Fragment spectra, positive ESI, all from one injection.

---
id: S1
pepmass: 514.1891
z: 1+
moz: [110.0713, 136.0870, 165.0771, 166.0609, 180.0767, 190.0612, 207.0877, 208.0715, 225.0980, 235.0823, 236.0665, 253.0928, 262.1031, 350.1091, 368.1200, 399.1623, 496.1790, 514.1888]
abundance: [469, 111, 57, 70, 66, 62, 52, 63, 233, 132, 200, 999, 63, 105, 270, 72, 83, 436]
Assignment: C19H28N7O10+; most likely C19H27N7O10 as [M+H]+. No structure assigned. Class: Polypeptides. Retention time: 0.7 min. Energy setting: 32.
Annotated peaks: 110.0713 C5H8N3+ | 136.0870 C7H10N3+ | 165.0771 C7H9N4O+ | 166.0609 C7H8N3O2+ | 180.0767 C8H10N3O2+ | 190.0612 C9H8N3O2+ | 207.0877 C9H11N4O2+ | 208.0715 C9H10N3O3+ | 236.0665 C10H10N3O4+ | 262.1031 C9H16N3O6+ | 368.1200 C14H18N5O7+ | 399.1623 C15H23N6O7+ | 496.1790 C19H26N7O9+ loss of H2O | 514.1888 C19H28N7O10+ (precursor)
Possible structures for C19H27N7O10 [M+H]+ (probability): 0.19 NC(=O)CCC(NC(=O)C(CC(=O)O)NC(=O)C(Cc1cnc[nH]1)NC(=O)C(N)CC(=O)O)C(=O)O (in silico) | 0.81 none of these

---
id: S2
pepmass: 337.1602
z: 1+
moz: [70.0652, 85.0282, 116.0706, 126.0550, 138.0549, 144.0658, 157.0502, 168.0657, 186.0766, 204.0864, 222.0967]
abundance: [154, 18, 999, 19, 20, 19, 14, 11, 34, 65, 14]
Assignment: Tentative composition C13H25N2O8+. Retention time: 0.7 min. Energy setting: 32.
Annotated peaks: 70.0652 C4H8N+ | 116.0706 C5H10NO2+ | 204.0864 C8H14NO5+
Possible structures for C13H24N2O8 [M+H]+ (probability): 0.43 CC(=O)NC1C(O)OC(CO)C(O)C1OC(C)CNCC(=O)O | 0.57 none of these

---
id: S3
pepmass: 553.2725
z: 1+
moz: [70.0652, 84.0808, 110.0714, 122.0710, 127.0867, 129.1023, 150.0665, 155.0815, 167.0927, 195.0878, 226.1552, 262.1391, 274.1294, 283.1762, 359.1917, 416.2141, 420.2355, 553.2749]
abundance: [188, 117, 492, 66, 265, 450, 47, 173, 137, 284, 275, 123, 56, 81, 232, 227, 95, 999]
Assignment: C23H37N8O8+; most likely C23H36N8O8 as [M+H]+. No structure assigned. Class: Polypeptides. Retention time: 0.7 min. Energy setting: 32.
Annotated peaks: 70.0652 C4H8N+ | 84.0808 C5H10N+ | 110.0714 C5H8N3+ | 122.0710 C6H8N3+ | 127.0867 C6H11N2O+ | 129.1023 C6H13N2O+ | 150.0665 C7H8N3O+ | 155.0815 C7H11N2O2+ | 167.0927 C7H11N4O+ | 195.0878 C8H11N4O2+ | 226.1552 C11H20N3O2+ | 262.1391 C10H20N3O5+ | 416.2141 C17H30N5O7+ | 553.2749 C23H37N8O8+ (precursor)

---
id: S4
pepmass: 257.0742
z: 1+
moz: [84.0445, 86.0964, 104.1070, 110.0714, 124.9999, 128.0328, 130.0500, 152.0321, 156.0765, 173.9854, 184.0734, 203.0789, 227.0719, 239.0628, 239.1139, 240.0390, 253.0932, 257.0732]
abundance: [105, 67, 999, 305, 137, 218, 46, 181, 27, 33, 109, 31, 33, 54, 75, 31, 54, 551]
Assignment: C8H14N2NaO6+; most likely C8H14N2O6 as [M+Na]+. No structure assigned. Class: Carboxylic acids and derivatives. Retention time: 0.7 min. Energy setting: 32.
Annotated peaks: 84.0445 C4H6NO+ | 86.0964 C5H12N+ | 104.1070 C5H14NO+ | 128.0328 C3H7NNaO3+ | 130.0500 C5H8NO3+ | 152.0321 C5H7NNaO3+ | 257.0732 C8H14N2NaO6+ (precursor)
Possible structures for C8H14N2O6 [M+Na]+ (probability): 0.13 NC(CCC(=O)NC(CO)C(=O)O)C(=O)O | 0.04 H-glu-ser-oh, NC(CCC(=O)O)C(=O)NC(CO)C(=O)O | 0.83 none of these

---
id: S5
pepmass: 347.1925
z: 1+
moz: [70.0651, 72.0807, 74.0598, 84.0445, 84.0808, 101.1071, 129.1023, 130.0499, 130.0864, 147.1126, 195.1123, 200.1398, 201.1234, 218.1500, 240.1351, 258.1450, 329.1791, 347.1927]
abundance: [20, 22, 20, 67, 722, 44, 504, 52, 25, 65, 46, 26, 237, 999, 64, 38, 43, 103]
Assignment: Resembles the [M+H]+ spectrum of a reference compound (NC(CCCCNC(=O)CCC(N)C(=O)O)C(=O)O, m/z 276.1554); the precursor differs by +C3H5NO. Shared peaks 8, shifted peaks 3. Ion C14H27N4O6+, neutral C14H26N4O6. Treat the relationship as a lead only. Retention time: 0.7 min. Energy setting: 32.
Annotated peaks: 70.0651 C4H8N+ | 72.0807 C4H10N+ | 84.0445 C4H6NO+ | 84.0808 C5H10N+ | 101.1071 C5H13N2+ | 129.1023 C6H13N2O+ | 130.0499 C5H8NO3+ | 130.0864 C6H12NO2+ | 147.1126 C6H15N2O2+ | 195.1123 C10H15N2O2+ | 200.1398 C9H18N3O2+ | 201.1234 C9H17N2O3+ | 218.1500 C9H20N3O3+ | 240.1351 C11H18N3O3+ | 258.1450 C11H20N3O4+ loss of C3H7NO2 | 347.1927 C14H27N4O6+ (precursor)

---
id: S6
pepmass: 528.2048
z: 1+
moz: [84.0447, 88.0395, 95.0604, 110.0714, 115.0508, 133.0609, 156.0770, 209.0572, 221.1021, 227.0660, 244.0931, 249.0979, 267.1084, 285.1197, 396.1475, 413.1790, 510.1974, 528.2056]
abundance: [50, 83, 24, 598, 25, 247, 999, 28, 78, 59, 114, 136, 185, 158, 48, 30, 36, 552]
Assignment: C20H30N7O10+; most likely C20H29N7O10 as [M+H]+. No structure assigned. Class: Polypeptides. Retention time: 0.7 min. Energy setting: 32.
Annotated peaks: 84.0447 C4H6NO+ | 88.0395 C3H6NO2+ | 110.0714 C5H8N3+ | 133.0609 C4H9N2O3+ | 156.0770 C6H10N3O2+ | 221.1021 C9H17O6+ | 227.0660 C9H11N2O5+ | 244.0931 C9H14N3O5+ | 285.1197 C11H17N4O5+ | 396.1475 C11H22N7O9+ | 528.2056 C20H30N7O10+ (precursor)
Possible structures for C20H29N7O10 [M+H]+ (probability): 0.21 NC(=O)CCC(NC(=O)C(N)CC(=O)O)C(=O)NC(CCC(=O)O)C(=O)NC(Cc1cnc[nH]1)C(=O)O (in silico) | 0.79 none of these

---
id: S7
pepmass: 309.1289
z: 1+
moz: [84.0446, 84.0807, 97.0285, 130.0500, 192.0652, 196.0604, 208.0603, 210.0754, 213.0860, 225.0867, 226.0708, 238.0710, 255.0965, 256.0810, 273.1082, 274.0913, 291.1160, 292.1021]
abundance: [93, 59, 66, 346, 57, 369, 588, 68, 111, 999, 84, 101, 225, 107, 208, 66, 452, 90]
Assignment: C11H21N2O8+; most likely C11H20N2O8 as [M+H]+. No structure assigned. Class: Carboxylic acids and derivatives. Retention time: 0.7 min. Energy setting: 32.
Annotated peaks: 84.0446 C4H6NO+ | 84.0807 C5H10N+ | 97.0285 C5H5O2+ | 130.0500 C5H8NO3+ | 192.0652 C10H10NO3+ | 196.0604 C9H10NO4+ | 208.0603 C10H10NO4+ | 210.0754 C10H12NO4+ loss of CH9NO4 | 225.0867 C10H13N2O4+ loss of CH8O4 | 226.0708 C10H12NO5+ loss of CH9NO3 | 238.0710 C11H12NO5+ loss of H9NO3 | 256.0810 C11H14NO6+ loss of 2 H2O + NH3 | 273.1082 C11H17N2O6+ loss of 2 H2O | 274.0913 C11H16NO7+ loss of H2O + NH3 | 292.1021 C11H18NO8+ loss of NH3
Possible structures for C11H20N2O8 [M+H]+ (probability): 0.11 NC(=O)CCC(NCC(=O)C(O)C(O)C(O)CO)C(=O)O | 0.11 NC(=O)CCC(NC(C=O)C(O)C(O)C(O)CO)C(=O)O (in silico) | 0.04 NC(CCC(=O)NC(C=O)C(O)C(O)C(O)CO)C(=O)O | 0.74 none of these

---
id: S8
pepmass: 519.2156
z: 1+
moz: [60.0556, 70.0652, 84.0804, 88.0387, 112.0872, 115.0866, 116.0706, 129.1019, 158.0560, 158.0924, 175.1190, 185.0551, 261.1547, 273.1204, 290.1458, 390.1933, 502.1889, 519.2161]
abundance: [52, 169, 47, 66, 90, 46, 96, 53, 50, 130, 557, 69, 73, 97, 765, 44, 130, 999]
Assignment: C18H31N8O10+; most likely C18H30N8O10 as [M+H]+. No structure assigned. Retention time: 0.7 min. Energy setting: 32.
Annotated peaks: 70.0652 C4H8N+ | 84.0804 C5H10N+ | 88.0387 C3H6NO2+ | 112.0872 C5H10N3+ | 115.0866 C5H11N2O+ | 116.0706 C5H10NO2+ | 129.1019 C6H13N2O+ | 158.0560 C5H8N3O3+ | 158.0924 C6H12N3O2+ | 175.1190 C6H15N4O2+ | 185.0551 C7H9N2O4+ | 290.1458 C10H20N5O5+ | 502.1889 C18H28N7O10+ loss of NH3 | 519.2161 C18H31N8O10+ (precursor)
Possible structures for C18H30N8O10 [M+H]+ (probability): 0.07 N=C(N)NCCCC(NC(=O)C(CC(=O)O)NC(=O)C(CC(=O)O)NC(=O)C(N)CC(N)=O)C(=O)O (in silico) | 0.03 N=C(N)NCCCC(NC(=O)CC(NC(=O)C(CC(=O)O)NC(=O)C(N)CC(N)=O)C(=O)O)C(=O)O (in silico) | 0.90 none of these

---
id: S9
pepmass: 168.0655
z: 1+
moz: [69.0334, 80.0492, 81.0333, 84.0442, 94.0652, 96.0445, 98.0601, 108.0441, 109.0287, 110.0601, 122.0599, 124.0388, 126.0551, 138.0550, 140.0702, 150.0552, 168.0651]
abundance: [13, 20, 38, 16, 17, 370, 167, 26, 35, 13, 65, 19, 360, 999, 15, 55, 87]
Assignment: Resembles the [M+H-2H2O]+ spectrum of N-Acetyl-D-Mannosamine (CC(O)=NC(C=O)C(O)C(O)C(O)CO, m/z 186.0761); the precursor differs by -H2O. 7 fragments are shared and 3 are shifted. That gives C8H10NO3+. The formula is firmer than the structure. Retention time: 0.7 min. Energy setting: 32.
Annotated peaks: 69.0334 C4H5O+ loss of C4H5NO2 | 80.0492 C5H6N+ loss of C3H4O3 | 81.0333 C5H5O+ loss of C3H5NO2 | 84.0442 C4H6NO+ loss of C4H4O2 | 96.0445 C5H6NO+ loss of C3H4O2 | 98.0601 C5H8NO+ loss of C3H2O2 | 108.0441 C6H6NO+ loss of C2H4O2 | 109.0287 C6H5O2+ loss of C2H5NO | 126.0551 C6H8NO2+ loss of C2H2O | 138.0550 C7H8NO2+ loss of CH2O | 150.0552 C8H8NO2+ loss of H2O | 168.0651 C8H10NO3+ (precursor)

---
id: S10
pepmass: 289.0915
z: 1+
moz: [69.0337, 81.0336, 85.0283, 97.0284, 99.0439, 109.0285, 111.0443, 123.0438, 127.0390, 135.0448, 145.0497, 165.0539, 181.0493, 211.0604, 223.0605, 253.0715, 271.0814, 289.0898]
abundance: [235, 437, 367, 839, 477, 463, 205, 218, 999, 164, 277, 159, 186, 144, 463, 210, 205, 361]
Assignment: The ion is C12H17O8+. Retention time: 0.7 min. Energy setting: 32.
Annotated peaks: 69.0337 C4H5O+ | 81.0336 C5H5O+ | 85.0283 C4H5O2+ | 97.0284 C5H5O2+ | 99.0439 C5H7O2+ | 109.0285 C6H5O2+ | 111.0443 C6H7O2+ | 123.0438 C7H7O2+ | 127.0390 C6H7O3+ | 135.0448 C8H7O2+ | 145.0497 C6H9O4+ | 165.0539 C9H9O3+ | 181.0493 C9H9O4+ | 211.0604 C10H11O5+ loss of C2H6O3 | 223.0605 C11H11O5+ loss of CH6O3 | 253.0715 C12H13O6+ loss of 2 H2O | 271.0814 C12H15O7+ loss of H2O | 289.0898 C12H17O8+ (precursor)

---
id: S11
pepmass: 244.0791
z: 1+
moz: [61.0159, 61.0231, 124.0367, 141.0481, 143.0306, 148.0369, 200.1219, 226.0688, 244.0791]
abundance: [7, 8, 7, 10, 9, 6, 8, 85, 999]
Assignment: The ion is C8H15NNaO6+. Class: Organooxygen compounds. Retention time: 0.7 min. Energy setting: 32.
Annotated peaks: 124.0367 C4H7NNaO2+ | 226.0688 C8H13NNaO5+ loss of H2O | 244.0791 C8H15NNaO6+ (precursor)

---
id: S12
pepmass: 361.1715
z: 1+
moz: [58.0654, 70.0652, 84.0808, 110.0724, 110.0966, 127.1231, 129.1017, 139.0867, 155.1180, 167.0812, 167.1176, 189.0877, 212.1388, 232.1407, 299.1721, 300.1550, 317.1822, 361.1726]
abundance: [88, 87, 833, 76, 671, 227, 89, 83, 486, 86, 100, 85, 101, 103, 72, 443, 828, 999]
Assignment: C14H25N4O7+; most likely C14H24N4O7 as [M+H]+. No structure assigned. Retention time: 0.7 min. Energy setting: 32.
Annotated peaks: 58.0654 C3H8N+ | 70.0652 C4H8N+ | 84.0808 C5H10N+ | 110.0966 C7H12N+ | 127.1231 C7H15N2+ | 129.1017 C6H13N2O+ | 139.0867 C7H11N2O+ | 155.1180 C8H15N2O+ | 167.0812 C8H11N2O2+ | 167.1176 C9H15N2O+ | 189.0877 C7H13N2O4+ | 212.1388 C10H18N3O2+ | 299.1721 C13H23N4O4+ loss of CH2O3 | 300.1550 C13H22N3O5+ loss of CH3NO2 | 317.1822 C13H25N4O5+ loss of CO2 | 361.1726 C14H25N4O7+ (precursor)

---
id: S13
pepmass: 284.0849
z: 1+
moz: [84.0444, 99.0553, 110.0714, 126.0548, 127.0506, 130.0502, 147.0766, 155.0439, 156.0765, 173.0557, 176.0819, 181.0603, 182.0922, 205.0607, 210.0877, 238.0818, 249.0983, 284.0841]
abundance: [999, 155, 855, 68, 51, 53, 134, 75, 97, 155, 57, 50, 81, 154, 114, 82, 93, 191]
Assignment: The ion is C6H14N5O8+. May be an in-source fragment. Retention time: 0.7 min. Energy setting: 32.
Annotated peaks: 84.0444 C4H6NO+ | 99.0553 C4H7N2O+ | 110.0714 C5H8N3+ | 127.0506 C5H7N2O2+ | 147.0766 C5H11N2O3+ | 284.0841 C6H14N5O8+ (precursor)

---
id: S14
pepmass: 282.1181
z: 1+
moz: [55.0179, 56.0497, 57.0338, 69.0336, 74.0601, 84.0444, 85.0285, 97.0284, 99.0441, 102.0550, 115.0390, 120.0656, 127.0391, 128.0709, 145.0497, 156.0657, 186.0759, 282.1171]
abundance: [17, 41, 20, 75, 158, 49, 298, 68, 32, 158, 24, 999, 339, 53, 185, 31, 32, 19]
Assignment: C10H20NO8+; most likely C10H19NO8 as [M+H]+. No structure assigned. Class: Carboxylic acids and derivatives. Retention time: 0.7 min. Energy setting: 32.
Annotated peaks: 56.0497 C3H6N+ | 69.0336 C4H5O+ | 74.0601 C3H8NO+ | 84.0444 C4H6NO+ | 85.0285 C4H5O2+ | 97.0284 C5H5O2+ | 102.0550 C4H8NO2+ | 120.0656 C4H10NO3+ | 127.0391 C6H7O3+ | 128.0709 C6H10NO2+ | 145.0497 C6H9O4+ | 282.1171 C10H20NO8+ (precursor)
Possible structures for C10H19NO8 [M+H]+ (probability): 0.18 CC(O)C(NC1(CO)OC(CO)C(O)C1O)C(=O)O | 0.15 CC(O)C(NC1OC(CO)C(O)C(O)C1O)C(=O)O | 0.06 CC(OCC1OC(O)C(O)C(O)C1O)C(N)C(=O)O | 0.05 O-(alpha-mannosyl)-threonine, CC(OC1OC(CO)C(O)C(O)C1O)C(N)C(=O)O | 0.56 none of these

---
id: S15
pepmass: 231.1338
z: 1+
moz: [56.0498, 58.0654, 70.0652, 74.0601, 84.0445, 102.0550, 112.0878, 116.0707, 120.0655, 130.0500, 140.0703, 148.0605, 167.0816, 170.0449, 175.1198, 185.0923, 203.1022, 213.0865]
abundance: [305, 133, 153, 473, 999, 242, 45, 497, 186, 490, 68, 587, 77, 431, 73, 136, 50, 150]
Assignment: The ion is C10H19N2O4+. Class: Carboxylic acids and derivatives. Retention time: 0.7 min. Energy setting: 32.
Annotated peaks: 56.0498 C3H6N+ | 58.0654 C3H8N+ | 70.0652 C4H8N+ | 74.0601 C3H8NO+ | 84.0445 C4H6NO+ | 102.0550 C4H8NO2+ | 116.0707 C5H10NO2+ | 120.0655 C4H10NO3+ | 130.0500 C5H8NO3+ | 140.0703 C7H10NO2+ loss of C3H9NO2 | 148.0605 C5H10NO4+ loss of C5H9N | 167.0816 C8H11N2O2+ loss of C2H8O2 | 185.0923 C8H13N2O3+ loss of C2H6O | 203.1022 C8H15N2O4+ loss of C2H4
Possible structures for C5H9NO2 [2M+H]+ (probability): 0.10 Proline, O=C(O)C1CCCN1 | 0.90 none of these

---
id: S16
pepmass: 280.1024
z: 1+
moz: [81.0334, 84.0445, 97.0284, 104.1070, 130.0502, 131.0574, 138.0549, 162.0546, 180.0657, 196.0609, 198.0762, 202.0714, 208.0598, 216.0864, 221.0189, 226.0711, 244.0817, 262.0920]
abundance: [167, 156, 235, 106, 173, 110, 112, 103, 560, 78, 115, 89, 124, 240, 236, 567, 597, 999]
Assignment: C10H18NO8+; most likely C10H17NO8 as [M+H]+. No structure assigned. Class: Carboxylic acids and derivatives. Retention time: 0.7 min. Energy setting: 32.
Annotated peaks: 81.0334 C5H5O+ | 84.0445 C4H6NO+ | 97.0284 C5H5O2+ | 104.1070 C5H14NO+ | 130.0502 C5H8NO3+ | 138.0549 C7H8NO2+ | 162.0546 C9H8NO2+ | 180.0657 C9H10NO3+ | 196.0609 C9H10NO4+ loss of CH8O4 | 198.0762 C9H12NO4+ loss of CH6O4 | 202.0714 C8H12NO5+ loss of C2H6O3 | 208.0598 C10H10NO4+ loss of H8O4 | 216.0864 C9H14NO5+ loss of CH2O2 + H2O | 226.0711 C10H12NO5+ loss of 3 H2O | 244.0817 C10H14NO6+ loss of 2 H2O | 262.0920 C10H16NO7+ loss of H2O
Possible structures for C10H17NO8 [M+H]+ (probability): 0.07 O=C(O)CCC(NCC1(O)OCC(O)C1O)C(=O)O (in silico) | 0.04 O=C(O)CCC(NCC(=O)C(O)C(O)CO)C(=O)O (in silico) | 0.04 NC(CCC(=O)O)C(=O)OCC1OC(O)C(O)C1O | 0.85 none of these

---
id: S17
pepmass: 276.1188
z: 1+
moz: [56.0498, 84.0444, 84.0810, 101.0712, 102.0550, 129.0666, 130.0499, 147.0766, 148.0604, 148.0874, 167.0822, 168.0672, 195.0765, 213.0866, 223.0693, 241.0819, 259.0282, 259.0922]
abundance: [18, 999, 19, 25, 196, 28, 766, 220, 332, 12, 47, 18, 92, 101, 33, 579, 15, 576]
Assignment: The ion is C10H18N3O6+. Class: Carboxylic acids and derivatives. Retention time: 0.8 min. Energy setting: 32.
Annotated peaks: 84.0444 C4H6NO+ | 102.0550 C4H8NO2+ | 130.0499 C5H8NO3+ | 147.0766 C5H11N2O3+ | 148.0604 C5H10NO4+ | 167.0822 C8H11N2O2+ | 195.0765 C9H11N2O3+ loss of CH7NO3 | 213.0866 C9H13N2O4+ loss of CH5NO2 | 241.0819 C10H13N2O5+ loss of H2O + NH3 | 259.0922 C10H15N2O6+ loss of NH3

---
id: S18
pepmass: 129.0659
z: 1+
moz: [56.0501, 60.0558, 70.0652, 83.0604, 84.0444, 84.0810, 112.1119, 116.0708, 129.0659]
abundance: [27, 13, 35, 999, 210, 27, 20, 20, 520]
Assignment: The ion is C5H9N2O2+. Class: Carboxylic acids and derivatives. Retention time: 0.7 min. Energy setting: 32.
Annotated peaks: 83.0604 C4H7N2+ loss of CH2O2 | 84.0444 C4H6NO+ loss of CH3NO | 129.0659 C5H9N2O2+ (precursor)

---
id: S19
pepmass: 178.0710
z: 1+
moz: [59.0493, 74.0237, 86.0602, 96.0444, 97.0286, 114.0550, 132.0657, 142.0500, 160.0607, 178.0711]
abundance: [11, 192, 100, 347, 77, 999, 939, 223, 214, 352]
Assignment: The ion is C6H12NO5+. Class: Carboxylic acids and derivatives. Retention time: 0.8 min. Energy setting: 32.
Annotated peaks: 74.0237 C2H4NO2+ | 86.0602 C4H8NO+ loss of C2H4O4 | 96.0444 C5H6NO+ loss of CH6O4 | 97.0286 C5H5O2+ loss of CH7NO3 | 114.0550 C5H8NO2+ loss of CH2O2 + H2O | 132.0657 C5H10NO3+ loss of CH2O2 | 142.0500 C6H8NO3+ loss of 2 H2O | 160.0607 C6H10NO4+ loss of H2O | 178.0711 C6H12NO5+ (precursor)

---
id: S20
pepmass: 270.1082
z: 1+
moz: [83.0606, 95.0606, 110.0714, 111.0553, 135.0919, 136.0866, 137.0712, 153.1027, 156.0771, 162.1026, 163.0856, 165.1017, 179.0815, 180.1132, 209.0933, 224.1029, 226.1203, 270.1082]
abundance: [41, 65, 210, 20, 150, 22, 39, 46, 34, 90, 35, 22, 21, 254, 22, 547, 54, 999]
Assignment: C11H16N3O5+; most likely C11H15N3O5 as [M+H]+. No structure assigned. Class: Carboxylic acids and derivatives. Retention time: 0.7 min. Energy setting: 32.
Annotated peaks: 83.0606 C4H7N2+ | 95.0606 C5H7N2+ | 110.0714 C5H8N3+ | 135.0919 C8H11N2+ | 136.0866 C7H10N3+ | 137.0712 C7H9N2O+ | 153.1027 C8H13N2O+ | 156.0771 C6H10N3O2+ | 162.1026 C9H12N3+ | 165.1017 C9H13N2O+ | 180.1132 C9H14N3O+ loss of C2H2O4 | 224.1029 C10H14N3O3+ loss of CH2O2 | 270.1082 C11H16N3O5+ (precursor)

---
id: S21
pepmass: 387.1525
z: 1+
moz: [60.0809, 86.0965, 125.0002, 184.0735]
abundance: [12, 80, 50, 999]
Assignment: The ion is C13H28N2O9P+. Retention time: 0.7 min. Energy setting: 32.
Annotated peaks: 86.0965 C5H12N+ | 125.0002 C2H6O4P+ | 184.0735 C5H15NO4P+
Possible structures for C13H27N2O9P [M+H]+ (probability): 0.11 CC(=O)NC1C(OP(=O)([O-])OCC[N+](C)(C)C)OC(CO)C(O)C1O (in silico) | 0.89 none of these

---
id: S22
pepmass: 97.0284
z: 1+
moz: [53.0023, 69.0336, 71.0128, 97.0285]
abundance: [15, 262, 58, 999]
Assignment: The ion is C5H5O2+. May be an in-source fragment. Retention time: 0.7 min. Energy setting: 32.
Annotated peaks: 53.0023 C3HO+ loss of C2H4O | 69.0336 C4H5O+ loss of CO | 71.0128 C3H3O2+ loss of C2H2 | 97.0285 C5H5O2+ (precursor)

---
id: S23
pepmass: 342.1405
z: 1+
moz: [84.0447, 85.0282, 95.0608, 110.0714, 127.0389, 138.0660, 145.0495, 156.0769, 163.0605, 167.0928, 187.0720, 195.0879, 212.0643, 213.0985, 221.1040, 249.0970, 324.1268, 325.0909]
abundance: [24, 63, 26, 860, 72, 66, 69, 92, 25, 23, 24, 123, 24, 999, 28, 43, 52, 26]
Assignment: C13H20N5O6+; most likely C13H19N5O6 as [M+H]+. No structure assigned. Class: Carboxylic acids and derivatives. Retention time: 0.7 min. Energy setting: 32.
Annotated peaks: 85.0282 C4H5O2+ | 110.0714 C5H8N3+ | 127.0389 C6H7O3+ | 138.0660 C6H8N3O+ | 145.0495 C6H9O4+ | 156.0769 C6H10N3O2+ | 195.0879 C8H11N4O2+ | 213.0985 C8H13N4O3+
Possible structures for C13H19N5O6 [M+H]+ (probability): 0.22 NC(CCC(=O)NC(Cc1cnc[nH]1)C(=O)NCC(=O)O)C(=O)O (in silico) | 0.78 none of these

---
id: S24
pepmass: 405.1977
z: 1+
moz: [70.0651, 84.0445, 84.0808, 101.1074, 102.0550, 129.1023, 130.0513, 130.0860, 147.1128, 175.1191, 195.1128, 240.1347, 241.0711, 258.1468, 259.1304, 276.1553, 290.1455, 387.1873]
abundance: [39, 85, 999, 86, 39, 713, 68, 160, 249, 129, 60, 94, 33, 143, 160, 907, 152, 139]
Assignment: C16H29N4O8+; most likely C16H28N4O8 as [M+H]+. No structure assigned. Class: Carboxylic acids and derivatives. Retention time: 0.7 min. Energy setting: 32.
Annotated peaks: 84.0445 C4H6NO+ | 84.0808 C5H10N+ | 101.1074 C5H13N2+ | 129.1023 C6H13N2O+ | 130.0860 C6H12NO2+ | 147.1128 C6H15N2O2+ | 175.1191 C6H15N4O2+ | 195.1128 C10H15N2O2+ | 240.1347 C11H18N3O3+ | 276.1553 C11H22N3O5+ | 387.1873 C16H27N4O7+ loss of H2O

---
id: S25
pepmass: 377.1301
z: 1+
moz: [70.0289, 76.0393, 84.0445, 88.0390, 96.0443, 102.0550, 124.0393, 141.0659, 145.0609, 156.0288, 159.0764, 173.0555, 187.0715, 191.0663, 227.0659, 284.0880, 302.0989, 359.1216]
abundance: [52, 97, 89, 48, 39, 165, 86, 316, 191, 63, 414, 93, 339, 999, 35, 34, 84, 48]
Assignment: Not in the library, but it fragments like Epitalon (CC(N)C(=O)NC(CCC(=O)O)C(=O)NC(CC(=O)O)C(=O)NCC(=O)O) offset by -14.0157 = -CH2. (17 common, 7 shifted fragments) Ion C13H21N4O9+, neutral C13H20N4O9. The link is tentative. Retention time: 0.8 min. Energy setting: 32.
Annotated peaks: 70.0289 C3H4NO+ | 76.0393 C2H6NO2+ | 84.0445 C4H6NO+ | 88.0390 C3H6NO2+ | 96.0443 C5H6NO+ | 102.0550 C4H8NO2+ | 141.0659 C6H9N2O2+ | 156.0288 C6H6NO4+ | 159.0764 C6H11N2O3+ | 173.0555 C6H9N2O4+ | 187.0715 C7H11N2O4+ | 191.0663 C6H11N2O5+ | 227.0659 C9H11N2O5+ | 284.0880 C11H14N3O6+ loss of C2H7NO3 | 302.0989 C11H16N3O7+ loss of C2H5NO2

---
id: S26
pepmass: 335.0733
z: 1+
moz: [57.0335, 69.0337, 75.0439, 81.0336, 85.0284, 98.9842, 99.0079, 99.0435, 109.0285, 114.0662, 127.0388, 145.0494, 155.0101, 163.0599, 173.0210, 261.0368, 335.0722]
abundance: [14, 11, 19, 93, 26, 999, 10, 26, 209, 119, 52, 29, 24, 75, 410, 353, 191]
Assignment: C9H20O11P+; most likely C9H19O11P as [M+H]+. No structure assigned. Class: Glycerophospholipids. Retention time: 0.7 min. Energy setting: 32.
Annotated peaks: 81.0336 C5H5O+ | 98.9842 H4O4P+ | 109.0285 C6H5O2+ | 127.0388 C6H7O3+ | 163.0599 C6H11O5+ | 173.0210 C3H10O6P+ | 261.0368 C6H14O9P+ loss of C3H6O2 | 335.0722 C9H20O11P+ (precursor)
Possible structures for C9H19O11P [M+H]+ (probability): 0.39 Glycerylphosphoinositol, O=P(O)(OCC(O)CO)OC1C(O)C(O)C(O)C(O)C1O | 0.04 O=P(O)(OCC(O)CO)OC1OC(CO)C(O)C(O)C1O | 0.03 O=P(O)(OC(CO)CO)OC1C(O)C(O)C(O)C(O)C1O (in silico) | 0.54 none of these

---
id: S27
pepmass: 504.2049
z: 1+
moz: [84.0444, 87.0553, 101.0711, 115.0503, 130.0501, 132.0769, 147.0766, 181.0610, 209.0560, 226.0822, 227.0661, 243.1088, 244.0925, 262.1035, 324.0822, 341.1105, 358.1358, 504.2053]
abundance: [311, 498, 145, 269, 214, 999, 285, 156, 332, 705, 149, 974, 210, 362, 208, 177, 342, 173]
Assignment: C18H30N7O10+; most likely C18H29N7O10 as [M+H]+. No structure assigned. Class: Polypeptides. Retention time: 0.8 min. Energy setting: 32.
Annotated peaks: 84.0444 C4H6NO+ | 87.0553 C3H7N2O+ | 101.0711 C4H9N2O+ | 115.0503 C4H7N2O2+ | 130.0501 C5H8NO3+ | 132.0769 C4H10N3O2+ | 147.0766 C5H11N2O3+ | 181.0610 C8H9N2O3+ | 209.0560 C9H9N2O4+ | 226.0822 C9H12N3O4+ | 227.0661 C9H11N2O5+ | 243.1088 C9H15N4O4+ | 244.0925 C9H14N3O5+ | 262.1035 C9H16N3O6+ | 324.0822 C13H14N3O7+ | 358.1358 C13H20N5O7+ | 504.2053 C18H30N7O10+ (precursor)
Possible structures for C18H29N7O10 [M+H]+ (probability): 0.21 NC(=O)CCC(NC(=O)C(CC(=O)O)NC(=O)C(CCC(N)=O)NC(=O)C(N)CC(N)=O)C(=O)O (in silico) | 0.79 none of these

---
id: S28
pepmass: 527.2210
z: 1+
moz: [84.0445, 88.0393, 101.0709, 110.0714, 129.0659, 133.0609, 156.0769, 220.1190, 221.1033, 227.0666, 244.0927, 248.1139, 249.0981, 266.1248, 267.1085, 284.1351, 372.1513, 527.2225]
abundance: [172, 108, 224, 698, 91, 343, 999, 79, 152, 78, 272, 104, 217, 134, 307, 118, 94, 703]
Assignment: C20H31N8O9+; most likely C20H30N8O9 as [M+H]+. No structure assigned. Class: Polypeptides. Retention time: 0.7 min. Energy setting: 32.
Annotated peaks: 84.0445 C4H6NO+ | 88.0393 C3H6NO2+ | 101.0709 C4H9N2O+ | 110.0714 C5H8N3+ | 129.0659 C5H9N2O2+ | 133.0609 C4H9N2O3+ | 156.0769 C6H10N3O2+ | 221.1033 C10H13N4O2+ | 227.0666 C9H11N2O5+ | 244.0927 C9H14N3O5+ | 249.0981 C11H13N4O3+ | 266.1248 C11H16N5O3+ | 372.1513 C14H22N5O7+ | 527.2225 C20H31N8O9+ (precursor)
Possible structures for C20H30N8O9 [M+H]+ (probability): 0.18 NC(=O)CCC(NC(=O)C(N)CC(=O)O)C(=O)NC(CCC(N)=O)C(=O)NC(Cc1cnc[nH]1)C(=O)O (in silico) | 0.82 none of these

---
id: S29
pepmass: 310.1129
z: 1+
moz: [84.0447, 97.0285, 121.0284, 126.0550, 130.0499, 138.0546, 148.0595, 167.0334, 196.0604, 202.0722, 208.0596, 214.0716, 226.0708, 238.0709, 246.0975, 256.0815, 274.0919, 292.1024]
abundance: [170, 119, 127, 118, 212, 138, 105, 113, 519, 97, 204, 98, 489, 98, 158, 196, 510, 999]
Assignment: C11H20NO9+; most likely C11H19NO9 as [M+H]+. No structure assigned. Retention time: 0.7 min. Energy setting: 32.
Annotated peaks: 84.0447 C4H6NO+ | 97.0285 C5H5O2+ | 121.0284 C7H5O2+ | 126.0550 C6H8NO2+ | 130.0499 C5H8NO3+ | 138.0546 C7H8NO2+ | 167.0334 C8H7O4+ | 196.0604 C9H10NO4+ | 208.0596 C10H10NO4+ | 214.0716 C9H12NO5+ loss of C2H8O4 | 226.0708 C10H12NO5+ loss of CH8O4 | 238.0709 C11H12NO5+ loss of H8O4 | 246.0975 C10H16NO6+ loss of CH2O2 + H2O | 256.0815 C11H14NO6+ loss of 3 H2O | 274.0919 C11H16NO7+ loss of 2 H2O | 292.1024 C11H18NO8+ loss of H2O
Possible structures for C11H19NO9 [M+H]+ (probability): 0.09 O=CC(NC(CCC(=O)O)C(=O)O)C(O)C(O)C(O)CO | 0.05 4-amino-6,8,9,10,11-pentahydroxy-5,7-dioxoundecanoic acid, NC(CCC(=O)O)C(=O)C(O)C(=O)C(O)C(O)C(O)CO | 0.86 none of these

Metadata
Source: Homo sapiens
Instrument: Thermo Q Exactive HF-X Orbitrap
Sample metadata: clinical group: normal semen quality; material: seminal plasma; birth outcome: Live birth; seminal quality: NSQ; chromatography: Reversed phase; Acquity UPLC HSS T3 C18 (100 x 2.1mm, 1.8um)
Dataset: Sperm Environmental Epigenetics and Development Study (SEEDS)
